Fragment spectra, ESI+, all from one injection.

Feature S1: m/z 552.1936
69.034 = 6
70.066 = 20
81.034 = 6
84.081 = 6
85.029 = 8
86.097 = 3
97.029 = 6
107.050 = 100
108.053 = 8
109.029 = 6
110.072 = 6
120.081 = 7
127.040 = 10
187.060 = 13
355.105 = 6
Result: Ion C22H34NO15+, likely [M+NH4]+ of C22H30O15; structure open. Eluted at 72 s.
Assigned peaks: m/z 355.105 C16H19O9+ | m/z 187.060 C8H11O5+ | m/z 127.040 C6H7O3+ | m/z 109.029 C6H5O2+ | m/z 107.050 C7H7O+ | m/z 97.029 C5H5O2+ | m/z 85.029 C4H5O2+ | m/z 81.034 C5H5O+ | m/z 69.034 C4H5O+

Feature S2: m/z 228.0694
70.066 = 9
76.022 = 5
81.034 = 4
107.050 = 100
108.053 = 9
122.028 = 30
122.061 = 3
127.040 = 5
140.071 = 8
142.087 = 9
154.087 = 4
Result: Ion C10H14NO3S+, likely [M+H]+ of C10H13NO3S; structure open. Likely class: Carboxylic acids and derivatives. Eluted at 73 s.
Assigned peaks: m/z 142.087 C7H12NO2+ | m/z 140.071 C7H10NO2+ | m/z 127.040 C6H7O3+ | m/z 122.028 C3H8NO2S+ | m/z 107.050 C7H7O+ | m/z 76.022 C2H6NS+ | m/z 70.066 C4H8N+
Possible structures for C10H13NO3S [M+H]+ (probability): 0.11 2-[(2-hydroxyphenyl)methylamino]-3-sulfanylpropanoic acid, O=C(O)C(CS)NCc1ccccc1O | 0.89 something else

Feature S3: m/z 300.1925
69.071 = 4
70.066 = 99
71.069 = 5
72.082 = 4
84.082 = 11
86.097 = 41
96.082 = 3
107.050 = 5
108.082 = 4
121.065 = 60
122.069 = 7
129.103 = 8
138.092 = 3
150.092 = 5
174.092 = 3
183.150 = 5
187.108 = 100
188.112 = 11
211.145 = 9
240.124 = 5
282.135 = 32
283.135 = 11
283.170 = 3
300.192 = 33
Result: Ion C14H26N3O4+, likely [M+H]+ of C14H25N3O4; structure open. Eluted at 73 s.
Assigned peaks: m/z 300.192 C14H26N3O4+ precursor | m/z 240.124 C12H18NO4+ | m/z 211.145 C11H19N2O2+ | m/z 187.108 C8H15N2O3+ | m/z 183.150 C10H19N2O+ | m/z 150.092 C9H12NO+ | m/z 129.103 C6H13N2O+ | m/z 121.065 C8H9O+ | m/z 107.050 C7H7O+ | m/z 86.097 C5H12N+ | m/z 84.082 C5H10N+ | m/z 70.066 C4H8N+

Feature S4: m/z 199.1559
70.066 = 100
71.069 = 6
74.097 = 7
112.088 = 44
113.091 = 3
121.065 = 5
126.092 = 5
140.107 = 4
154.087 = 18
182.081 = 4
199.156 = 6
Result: Ion formula C9H19N4O+; adduct and structure open. Eluted at 75 s.
Assigned peaks: m/z 199.156 C9H19N4O+ precursor | m/z 140.107 C8H14NO+ | m/z 126.092 C7H12NO+ | m/z 112.088 C5H10N3+ | m/z 74.097 C4H12N+ | m/z 70.066 C4H8N+

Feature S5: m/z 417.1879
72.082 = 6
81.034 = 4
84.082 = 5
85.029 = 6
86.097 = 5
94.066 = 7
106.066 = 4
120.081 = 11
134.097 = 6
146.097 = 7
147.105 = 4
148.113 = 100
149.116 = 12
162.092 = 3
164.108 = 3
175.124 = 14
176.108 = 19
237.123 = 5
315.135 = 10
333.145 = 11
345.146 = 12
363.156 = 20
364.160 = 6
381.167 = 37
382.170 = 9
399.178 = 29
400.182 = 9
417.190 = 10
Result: Formula only (level 4): C18H28N2O9, [M+H]+. Eluted at 76 s.
Assigned peaks: m/z 417.190 C18H29N2O9+ precursor | m/z 399.178 C18H27N2O8+ | m/z 381.167 C18H25N2O7+ | m/z 363.156 C18H23N2O6+ | m/z 345.146 C18H21N2O5+ | m/z 333.145 C17H21N2O5+ | m/z 315.135 C17H19N2O4+ | m/z 176.108 C11H14NO+ | m/z 175.124 C11H15N2+ | m/z 148.113 C10H14N+ | m/z 146.097 C10H12N+ | m/z 134.097 C9H12N+ | m/z 120.081 C8H10N+ | m/z 106.066 C7H8N+ | m/z 94.066 C6H8N+ | m/z 86.097 C5H12N+ | m/z 85.029 C4H5O2+ | m/z 84.082 C5H10N+ | m/z 81.034 C5H5O+ | m/z 72.082 C4H10N+

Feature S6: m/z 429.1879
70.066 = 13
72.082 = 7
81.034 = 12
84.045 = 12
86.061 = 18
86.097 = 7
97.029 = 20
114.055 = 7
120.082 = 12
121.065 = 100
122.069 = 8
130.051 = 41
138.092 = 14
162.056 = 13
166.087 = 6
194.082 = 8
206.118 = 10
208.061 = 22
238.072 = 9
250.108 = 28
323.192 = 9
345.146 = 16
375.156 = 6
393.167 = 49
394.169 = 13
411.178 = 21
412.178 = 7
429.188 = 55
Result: Ion C19H29N2O9+, likely [M+H]+ of C19H28N2O9; structure open. Eluted at 76 s.
Assigned peaks: m/z 429.188 C19H29N2O9+ precursor | m/z 411.178 C19H27N2O8+ | m/z 393.167 C19H25N2O7+ | m/z 345.146 C18H21N2O5+ | m/z 250.108 C13H16NO4+ | m/z 238.072 C11H12NO5+ | m/z 208.061 C10H10NO4+ | m/z 206.118 C12H16NO2+ | m/z 194.082 C10H12NO3+ | m/z 166.087 C9H12NO2+ | m/z 162.056 C9H8NO2+ | m/z 138.092 C8H12NO+ | m/z 130.051 C5H8NO3+ | m/z 121.065 C8H9O+ | m/z 120.082 C8H10N+ | m/z 114.055 C5H8NO2+ | m/z 97.029 C5H5O2+ | m/z 86.097 C5H12N+ | m/z 86.061 C4H8NO+ | m/z 84.045 C4H6NO+ | m/z 81.034 C5H5O+ | m/z 72.082 C4H10N+ | m/z 70.066 C4H8N+

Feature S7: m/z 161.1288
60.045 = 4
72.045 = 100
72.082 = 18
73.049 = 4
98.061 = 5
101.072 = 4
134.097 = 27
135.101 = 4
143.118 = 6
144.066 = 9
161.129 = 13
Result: Ion formula C7H17N2O2+; adduct and structure open. Likely class: Organic carbonic acids and derivatives. Eluted at 77 s.
Assigned peaks: m/z 161.129 C7H17N2O2+ precursor | m/z 143.118 C7H15N2O+ | m/z 98.061 C5H8NO+ | m/z 72.082 C4H10N+ | m/z 72.045 C3H6NO+

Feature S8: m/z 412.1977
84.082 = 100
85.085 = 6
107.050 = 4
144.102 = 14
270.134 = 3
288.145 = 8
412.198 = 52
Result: Best ion formula, uncertain: C20H30NO8+. Eluted at 77 s.
Assigned peaks: m/z 412.198 C20H30NO8+ precursor | m/z 288.145 C13H22NO6+ | m/z 144.102 C7H14NO2+ | m/z 107.050 C7H7O+ | m/z 84.082 C5H10N+

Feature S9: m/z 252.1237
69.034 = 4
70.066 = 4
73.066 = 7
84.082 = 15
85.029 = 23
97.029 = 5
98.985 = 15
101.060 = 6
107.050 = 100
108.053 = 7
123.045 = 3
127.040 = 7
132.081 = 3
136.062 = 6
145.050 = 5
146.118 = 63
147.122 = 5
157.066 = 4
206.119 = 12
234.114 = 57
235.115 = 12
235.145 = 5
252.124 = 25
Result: Ion C13H18NO4+, likely [M+H]+ of C13H17NO4; structure open. Eluted at 78 s.
Assigned peaks: m/z 252.124 C13H18NO4+ precursor | m/z 234.114 C13H16NO3+ | m/z 206.119 C12H16NO2+ | m/z 145.050 C6H9O4+ | m/z 127.040 C6H7O3+ | m/z 107.050 C7H7O+ | m/z 101.060 C5H9O2+ | m/z 97.029 C5H5O2+ | m/z 85.029 C4H5O2+ | m/z 84.082 C5H10N+ | m/z 73.066 C4H9O+

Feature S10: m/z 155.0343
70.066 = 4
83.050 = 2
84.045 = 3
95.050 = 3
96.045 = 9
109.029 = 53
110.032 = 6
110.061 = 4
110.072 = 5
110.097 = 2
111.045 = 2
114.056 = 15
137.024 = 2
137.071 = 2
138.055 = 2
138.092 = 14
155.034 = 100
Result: Ion C7H7O4+, likely [M+H]+ of C7H6O4; structure open. Eluted at 78 s.
Assigned peaks: m/z 155.034 C7H7O4+ precursor | m/z 137.024 C7H5O3+ | m/z 109.029 C6H5O2+

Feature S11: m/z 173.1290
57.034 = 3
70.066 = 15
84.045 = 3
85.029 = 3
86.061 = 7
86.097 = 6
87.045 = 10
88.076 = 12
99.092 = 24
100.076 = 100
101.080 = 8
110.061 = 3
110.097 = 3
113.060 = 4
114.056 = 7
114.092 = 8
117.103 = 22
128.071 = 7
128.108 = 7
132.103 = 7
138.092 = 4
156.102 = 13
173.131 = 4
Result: Ion C8H17N2O2+, likely [M+H]+ of C8H16N2O2; structure open. Eluted at 78 s.
Assigned peaks: m/z 173.131 C8H17N2O2+ precursor | m/z 156.102 C8H14NO2+ | m/z 138.092 C8H12NO+ | m/z 132.103 C6H14NO2+ | m/z 128.108 C7H14NO+ | m/z 128.071 C6H10NO2+ | m/z 117.103 C5H13N2O+ | m/z 114.092 C6H12NO+ | m/z 114.056 C5H8NO2+ | m/z 100.076 C5H10NO+ | m/z 99.092 C5H11N2+ | m/z 88.076 C4H10NO+ | m/z 87.045 C4H7O2+ | m/z 86.097 C5H12N+ | m/z 86.061 C4H8NO+ | m/z 70.066 C4H8N+
Possible structures for C8H16N2O2 [M+H]+ (probability): 0.06 N-[2-(propanoylamino)ethyl]propanamide, CCC(=O)NCCNC(=O)CC | 0.04 CCC(=O)NCCCCNC=O (in silico) | 0.90 something else

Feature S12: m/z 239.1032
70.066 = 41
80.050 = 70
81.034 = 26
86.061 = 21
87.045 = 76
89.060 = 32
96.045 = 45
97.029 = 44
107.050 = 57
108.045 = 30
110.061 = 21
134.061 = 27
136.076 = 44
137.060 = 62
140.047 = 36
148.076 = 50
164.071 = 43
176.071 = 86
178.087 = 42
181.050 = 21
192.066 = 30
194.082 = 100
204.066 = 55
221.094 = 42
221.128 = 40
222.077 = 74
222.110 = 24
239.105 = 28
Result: Ion formula C11H15N2O4+; adduct and structure open. Eluted at 78 s.
Assigned peaks: m/z 239.105 C11H15N2O4+ precursor | m/z 222.077 C11H12NO4+ | m/z 221.094 C11H13N2O3+ | m/z 204.066 C11H10NO3+ | m/z 194.082 C10H12NO3+ | m/z 192.066 C10H10NO3+ | m/z 181.050 C9H9O4+ | m/z 178.087 C10H12NO2+ | m/z 176.071 C10H10NO2+ | m/z 164.071 C9H10NO2+ | m/z 148.076 C9H10NO+ | m/z 140.047 C7H8O3+• | m/z 137.060 C8H9O2+ | m/z 136.076 C8H10NO+ | m/z 134.061 C8H8NO+ | m/z 110.061 C6H8NO+ | m/z 108.045 C6H6NO+ | m/z 107.050 C7H7O+ | m/z 97.029 C5H5O2+ | m/z 96.045 C5H6NO+ | m/z 89.060 C4H9O2+ | m/z 87.045 C4H7O2+ | m/z 86.061 C4H8NO+ | m/z 81.034 C5H5O+ | m/z 80.050 C5H6N+ | m/z 70.066 C4H8N+

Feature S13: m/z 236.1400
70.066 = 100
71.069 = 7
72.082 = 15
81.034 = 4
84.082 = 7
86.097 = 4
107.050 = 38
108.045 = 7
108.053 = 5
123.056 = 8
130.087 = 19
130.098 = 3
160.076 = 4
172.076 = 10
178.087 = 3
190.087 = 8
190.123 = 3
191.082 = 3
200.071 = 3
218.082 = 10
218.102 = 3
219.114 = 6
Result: Ion formula C12H18N3O2+; adduct and structure open. Eluted at 79 s.
Assigned peaks: m/z 219.114 C12H15N2O2+ | m/z 190.087 C11H12NO2+ | m/z 172.076 C11H10NO+ | m/z 130.087 C6H12NO2+ | m/z 123.056 C6H7N2O+ | m/z 108.045 C6H6NO+ | m/z 107.050 C7H7O+ | m/z 86.097 C5H12N+ | m/z 84.082 C5H10N+ | m/z 81.034 C5H5O+ | m/z 72.082 C4H10N+ | m/z 70.066 C4H8N+

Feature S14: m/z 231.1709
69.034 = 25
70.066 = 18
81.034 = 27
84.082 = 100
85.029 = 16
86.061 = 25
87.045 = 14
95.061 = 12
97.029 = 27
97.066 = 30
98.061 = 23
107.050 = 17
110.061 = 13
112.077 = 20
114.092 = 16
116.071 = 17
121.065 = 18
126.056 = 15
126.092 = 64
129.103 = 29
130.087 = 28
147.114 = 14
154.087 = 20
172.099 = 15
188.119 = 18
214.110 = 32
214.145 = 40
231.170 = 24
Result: Ion C11H23N2O3+, likely [M+H]+ of C11H22N2O3; structure open. Eluted at 79 s.
Assigned peaks: m/z 231.170 C11H23N2O3+ precursor | m/z 214.145 C11H20NO3+ | m/z 172.099 C8H14NO3+ | m/z 154.087 C8H12NO2+ | m/z 147.114 C6H15N2O2+ | m/z 130.087 C6H12NO2+ | m/z 129.103 C6H13N2O+ | m/z 126.092 C7H12NO+ | m/z 126.056 C6H8NO2+ | m/z 121.065 C8H9O+ | m/z 116.071 C5H10NO2+ | m/z 114.092 C6H12NO+ | m/z 112.077 C6H10NO+ | m/z 110.061 C6H8NO+ | m/z 107.050 C7H7O+ | m/z 98.061 C5H8NO+ | m/z 97.066 C6H9O+ | m/z 97.029 C5H5O2+ | m/z 95.061 C5H7N2+ | m/z 87.045 C4H7O2+ | m/z 86.061 C4H8NO+ | m/z 85.029 C4H5O2+ | m/z 84.082 C5H10N+ | m/z 81.034 C5H5O+ | m/z 70.066 C4H8N+ | m/z 69.034 C4H5O+
Possible structures for C11H22N2O3 [M+H]+ (probability): 0.18 6-amino-2-(3-methylbutanoylamino)hexanoic acid, CC(C)CC(=O)NC(CCCCN)C(=O)O | 0.09 6-amino-2-(2-methylbutanoylamino)hexanoic acid, CCC(C)C(=O)NC(CCCCN)C(=O)O | 0.03 Lys-C5:0, CCCCC(=O)NC(CCCCN)C(=O)O (in silico) | 0.70 something else

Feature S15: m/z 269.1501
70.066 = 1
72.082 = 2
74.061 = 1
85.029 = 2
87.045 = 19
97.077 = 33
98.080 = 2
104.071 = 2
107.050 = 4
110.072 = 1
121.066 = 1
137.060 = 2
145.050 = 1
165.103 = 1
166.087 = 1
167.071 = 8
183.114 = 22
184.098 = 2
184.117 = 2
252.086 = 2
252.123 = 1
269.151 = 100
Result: Ion formula C13H21N2O4+; adduct and structure open. This ion alone may not settle the call. Eluted at 80 s.
Assigned peaks: m/z 269.151 C13H21N2O4+ precursor | m/z 184.098 C9H14NO3+ | m/z 183.114 C9H15N2O2+ | m/z 167.071 C9H11O3+ | m/z 137.060 C8H9O2+ | m/z 121.066 C8H9O+ | m/z 107.050 C7H7O+ | m/z 104.071 C4H10NO2+ | m/z 97.077 C5H9N2+ | m/z 87.045 C4H7O2+ | m/z 85.029 C4H5O2+ | m/z 74.061 C3H8NO+ | m/z 72.082 C4H10N+

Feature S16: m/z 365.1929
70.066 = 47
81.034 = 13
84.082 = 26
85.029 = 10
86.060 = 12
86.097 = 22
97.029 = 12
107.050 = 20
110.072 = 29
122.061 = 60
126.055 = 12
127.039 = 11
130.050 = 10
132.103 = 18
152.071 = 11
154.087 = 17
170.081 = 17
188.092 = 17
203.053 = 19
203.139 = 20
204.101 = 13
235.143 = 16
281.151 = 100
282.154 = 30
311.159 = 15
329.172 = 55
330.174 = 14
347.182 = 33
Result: Ion C15H29N2O8+, likely [M+H]+ of C15H28N2O8; structure open. Likely class: Carboxylic acids and derivatives. Eluted at 81 s.
Assigned peaks: m/z 329.172 C15H25N2O6+ | m/z 281.151 C14H21N2O4+ | m/z 203.053 C3H11N2O8+ | m/z 188.092 C8H14NO4+ | m/z 170.081 C8H12NO3+ | m/z 154.087 C8H12NO2+ | m/z 152.071 C8H10NO2+ | m/z 132.103 C6H14NO2+ | m/z 130.050 C5H8NO3+ | m/z 127.039 C6H7O3+ | m/z 126.055 C6H8NO2+ | m/z 122.061 C7H8NO+ | m/z 107.050 C7H7O+ | m/z 97.029 C5H5O2+ | m/z 86.097 C5H12N+ | m/z 86.060 C4H8NO+ | m/z 85.029 C4H5O2+ | m/z 84.082 C5H10N+ | m/z 81.034 C5H5O+ | m/z 70.066 C4H8N+

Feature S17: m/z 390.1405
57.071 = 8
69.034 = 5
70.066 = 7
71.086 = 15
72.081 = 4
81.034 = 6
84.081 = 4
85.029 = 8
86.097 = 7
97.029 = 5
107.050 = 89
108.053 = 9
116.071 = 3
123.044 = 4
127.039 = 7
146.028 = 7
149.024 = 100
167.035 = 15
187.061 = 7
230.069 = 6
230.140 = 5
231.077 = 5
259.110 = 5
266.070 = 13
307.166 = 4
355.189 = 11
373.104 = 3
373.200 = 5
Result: Ion C16H24NO10+, likely [M+NH4]+ of C16H20O10; structure open. Eluted at 82 s.
Assigned peaks: m/z 230.140 C11H20NO4+ | m/z 187.061 C8H11O5+ | m/z 167.035 C8H7O4+ | m/z 149.024 C8H5O3+ | m/z 127.039 C6H7O3+ | m/z 123.044 C7H7O2+ | m/z 107.050 C7H7O+ | m/z 97.029 C5H5O2+ | m/z 85.029 C4H5O2+ | m/z 81.034 C5H5O+ | m/z 71.086 C5H11+ | m/z 69.034 C4H5O+ | m/z 57.071 C4H9+
Possible structures for C16H20O10 [M+NH4]+ (probability): 0.14 O=C(O)CC(=O)OCC1OC(Oc2ccccc2CO)C(O)C(O)C1O (in silico) | 0.86 something else

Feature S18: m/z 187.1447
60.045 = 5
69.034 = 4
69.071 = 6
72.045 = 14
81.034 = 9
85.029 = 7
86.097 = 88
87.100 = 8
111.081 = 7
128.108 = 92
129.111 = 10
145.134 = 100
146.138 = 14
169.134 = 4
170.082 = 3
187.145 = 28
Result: Ion C9H19N2O2+, likely [M+H]+ of C9H18N2O2; structure open. Likely class: Carboxylic acids and derivatives. Eluted at 83 s.
Assigned peaks: m/z 187.145 C9H19N2O2+ precursor | m/z 145.134 C7H17N2O+ | m/z 128.108 C7H14NO+ | m/z 111.081 C7H11O+ | m/z 86.097 C5H12N+ | m/z 85.029 C4H5O2+ | m/z 81.034 C5H5O+ | m/z 72.045 C3H6NO+ | m/z 69.071 C5H9+ | m/z 69.034 C4H5O+ | m/z 60.045 C2H6NO+
Possible structures for C9H18N2O2 [M+H]+ (probability): 0.30 N-(5-acetamidopentyl)acetamide, CC(=O)NCCCCCNC(C)=O | 0.70 something else

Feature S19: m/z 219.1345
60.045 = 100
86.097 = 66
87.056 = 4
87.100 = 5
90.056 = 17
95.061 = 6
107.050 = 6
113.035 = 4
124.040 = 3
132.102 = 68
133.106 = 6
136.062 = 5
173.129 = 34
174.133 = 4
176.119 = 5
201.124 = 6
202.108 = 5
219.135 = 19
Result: C9H18N2O4, seen as [M+H]+. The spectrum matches Serylleucine, CC(C)CC(NC(=O)C(N)CO)C(=O)O (MSI level 2). Stereochemistry is not determined. Eluted at 83 s.
Assigned peaks: m/z 219.135 C9H19N2O4+ precursor | m/z 202.108 C9H16NO4+ | m/z 201.124 C9H17N2O3+ | m/z 173.129 C8H17N2O2+ | m/z 132.102 C6H14NO2+ | m/z 90.056 C3H8NO2+ | m/z 87.056 C3H7N2O+ | m/z 86.097 C5H12N+ | m/z 60.045 C2H6NO+

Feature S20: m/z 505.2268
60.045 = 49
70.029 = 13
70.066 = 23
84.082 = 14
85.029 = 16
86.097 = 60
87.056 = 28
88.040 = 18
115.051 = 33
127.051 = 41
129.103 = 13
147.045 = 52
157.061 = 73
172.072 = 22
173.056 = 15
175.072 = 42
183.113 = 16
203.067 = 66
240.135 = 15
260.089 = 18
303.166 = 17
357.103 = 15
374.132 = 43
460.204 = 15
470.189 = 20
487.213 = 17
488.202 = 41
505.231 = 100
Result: Ion C19H33N6O10+, likely [M+H]+ of C19H32N6O10; structure open. Likely class: Polypeptides. Eluted at 84 s.
Assigned peaks: m/z 505.231 C19H33N6O10+ precursor | m/z 488.202 C19H30N5O10+ | m/z 470.189 C19H28N5O9+ | m/z 374.132 C13H20N5O8+ | m/z 260.089 C9H14N3O6+ | m/z 240.135 C11H18N3O3+ | m/z 203.067 C7H11N2O5+ | m/z 183.113 C9H15N2O2+ | m/z 175.072 C6H11N2O4+ | m/z 173.056 C6H9N2O4+ | m/z 172.072 C6H10N3O3+ | m/z 157.061 C6H9N2O3+ | m/z 147.045 C9H7O2+ | m/z 129.103 C6H13N2O+ | m/z 127.051 C5H7N2O2+ | m/z 115.051 C4H7N2O2+ | m/z 88.040 C3H6NO2+ | m/z 87.056 C3H7N2O+ | m/z 86.097 C5H12N+ | m/z 85.029 C4H5O2+ | m/z 84.082 C5H10N+ | m/z 70.066 C4H8N+ | m/z 70.029 C3H4NO+ | m/z 60.045 C2H6NO+

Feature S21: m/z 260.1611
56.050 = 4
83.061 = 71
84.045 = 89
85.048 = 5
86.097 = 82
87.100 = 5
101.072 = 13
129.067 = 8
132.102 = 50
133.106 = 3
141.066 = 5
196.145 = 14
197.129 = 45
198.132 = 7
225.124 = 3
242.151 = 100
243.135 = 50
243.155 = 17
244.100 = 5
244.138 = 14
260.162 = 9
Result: Ion C11H22N3O4+, likely [M+H]+ of C11H21N3O4; structure open. Likely class: Carboxylic acids and derivatives. Eluted at 86 s.
Assigned peaks: m/z 260.162 C11H22N3O4+ precursor | m/z 243.135 C11H19N2O4+ | m/z 242.151 C11H20N3O3+ | m/z 197.129 C10H17N2O2+ | m/z 196.145 C10H18N3O+ | m/z 141.066 C6H9N2O2+ | m/z 132.102 C6H14NO2+ | m/z 129.067 C5H9N2O2+ | m/z 101.072 C4H9N2O+ | m/z 86.097 C5H12N+ | m/z 84.045 C4H6NO+ | m/z 83.061 C4H7N2+ | m/z 56.050 C3H6N+
Possible structures for C11H21N3O4 [M+H]+ (probability): 0.10 Gln-Ile, CCC(C)C(NC(=O)C(N)CCC(N)=O)C(=O)O | 0.06 Gln-Leu, CC(C)CC(NC(=O)C(N)CCC(N)=O)C(=O)O | 0.84 something else

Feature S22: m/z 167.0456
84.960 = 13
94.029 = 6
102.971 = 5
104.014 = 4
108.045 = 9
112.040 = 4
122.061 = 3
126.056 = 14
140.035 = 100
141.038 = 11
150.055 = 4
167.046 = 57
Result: Ion C7H7N2O3+, likely [M+H]+ of C7H6N2O3; structure open. Likely class: Pyridines and derivatives. Eluted at 86 s.
Assigned peaks: m/z 167.046 C7H7N2O3+ precursor | m/z 140.035 C6H6NO3+ | m/z 112.040 C5H6NO2+ | m/z 108.045 C6H6NO+ | m/z 94.029 C5H4NO+
Possible structures for C7H6N2O3 [M+H]+ (probability): 0.12 6-carbamoylpyridine-2-carboxylic acid, NC(=O)c1cccc(C(=O)O)n1 | 0.08 2-carbamoylpyridine-4-carboxylic acid, NC(=O)c1cc(C(=O)O)ccn1 | 0.80 something else

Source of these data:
Organism: Cyrtopodium glutiniferum
Acquired on: Q Exactive Plus
Preparation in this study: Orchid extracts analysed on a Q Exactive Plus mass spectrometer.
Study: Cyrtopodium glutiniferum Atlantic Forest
